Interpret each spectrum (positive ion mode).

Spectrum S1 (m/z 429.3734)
429.3714 100 precursor
412.3598 2
411.3614 5 C29H47O+ (H2O lost)
310.2855 2
219.1339 1
191.1058 1 C12H15O2+
175.1092 2
165.0908 12 C10H13O2+
163.1104 2 C11H15O+
88.1157 1
Interpretation: The ion is C29H49O2+. Eluted at 267 s.

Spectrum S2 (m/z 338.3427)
338.3419 100 precursor
321.3151 24 C22H41O+ (NH3 lost)
303.3044 15 C22H39+ (H2O + NH3 lost)
149.1317 4 C11H17+ (C11H27NO lost)
135.1163 5 C10H15+
121.1009 4 C9H13+
97.1014 4 C7H13+
83.0863 5 C6H11+
69.0714 5
57.0718 4
Interpretation: Lipid FA 22:1 amide (C22H43NO, [M+H]+), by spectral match. Eluted at 272 s.

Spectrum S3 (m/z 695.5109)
695.5097 100 precursor
636.4362 33 C34H64NNaO6P+ (C3H9N lost)
512.4433 25
472.4515 1
146.9812 1
Interpretation: [M+Na]+ of SM 32:2;O2, C37H73N2O6P. Eluted at 273 s.

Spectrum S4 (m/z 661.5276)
661.5294 100 precursor
184.0735 81 C5H15NO4P+
125.0002 2
Interpretation: C36H74N2O6P+; most likely C36H73N2O6P as [M+H]+. No structure assigned. Eluted at 285 s.

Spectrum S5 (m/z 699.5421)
699.5458 100 precursor
681.5333 1
640.4095 2
537.5075 1
519.4969 3
265.2726 2
264.2688 2
184.0731 44 C5H15NO4P+
Interpretation: sphingomyelin; SM 34:3;O2; C39H75N2O6P; [M+H]+. Eluted at 288 s.

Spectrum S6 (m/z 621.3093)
621.3111 100 precursor
565.2483 17 C29H43O7P2+ (C4H8 lost)
509.1855 26 C25H35O7P2+ (C8H16 lost)
453.1241 8 C21H27O7P2+ (C12H24 lost)
433.1538 3 C19H31O7P2+ (C14H20 lost)
335.1772 6
279.1143 6 C15H20O3P+
271.2054 4 C19H27O+
223.0515 5 C11H12O3P+
215.1425 2 C15H19O+
Interpretation: C33H51O7P2+; most likely C33H50O7P2 as [M+H]+. No structure assigned. Class: Benzene and substituted derivatives. Eluted at 291 s.
Structure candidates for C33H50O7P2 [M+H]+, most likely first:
  CC(C)(C)c1ccc(OP2OCC3(CO2)COP(=O)(Oc2ccc(C(C)(C)C)cc2C(C)(C)C)OC3)c(C(C)(C)C)c1: 0.30
  CC(C)(C)c1ccc(OP2(=O)OCC3(CO2)COP(=O)(c2ccc(C(C)(C)C)cc2C(C)(C)C)OC3)c(C(C)(C)C)c1 (in silico): 0.04
  other: 0.66

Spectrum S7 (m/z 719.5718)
719.5670 100 precursor
701.5593 9 C39H78N2O6P+ (H2O lost)
594.4590 1
465.3445 29 C23H50N2O5P+
447.3351 3 C23H48N2O4P+
441.2935 2
301.1435 1
184.0728 52 C5H15NO4P+
124.9990 1
Interpretation: C39H80N2O7P+; most likely C39H79N2O7P as [M+H]+. No structure assigned. Eluted at 297 s.

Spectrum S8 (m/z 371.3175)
371.3156 74 precursor
355.2107 18
311.8586 23
259.1904 24 C14H27O4+ (C8H16 lost)
241.1795 41 C14H25O3+ (C8H18O lost)
147.0644 30 C6H11O4+
129.0551 100 C6H9O3+
111.0447 15 C6H7O2+
101.0607 37
59.0621 23
Interpretation: C22H43O4+; most likely C22H42O4 as [M+H]+. No structure assigned. Class: Fatty Acyls. Eluted at 300 s.
Structure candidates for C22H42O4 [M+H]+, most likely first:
  Di(2-ethylhexyl) adipate, CCCCC(CC)COC(=O)CCCCC(=O)OCC(CC)CCCC: 0.30
  Dioctyl adipate, CCCCCCCCOC(=O)CCCCC(=O)OCCCCCCCC: 0.12
  bis(6-methylheptyl) hexanedioate, CC(C)CCCCCOC(=O)CCCCC(=O)OCCCCCC(C)C: 0.04
  other: 0.54

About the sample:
Source: Homo sapiens
Preparation in this study: Serum lipid extraction.
Sample metadata: clinical group: secondary progressive multiple sclerosis; method: LC-QTOF positive mode; material: serum
Project: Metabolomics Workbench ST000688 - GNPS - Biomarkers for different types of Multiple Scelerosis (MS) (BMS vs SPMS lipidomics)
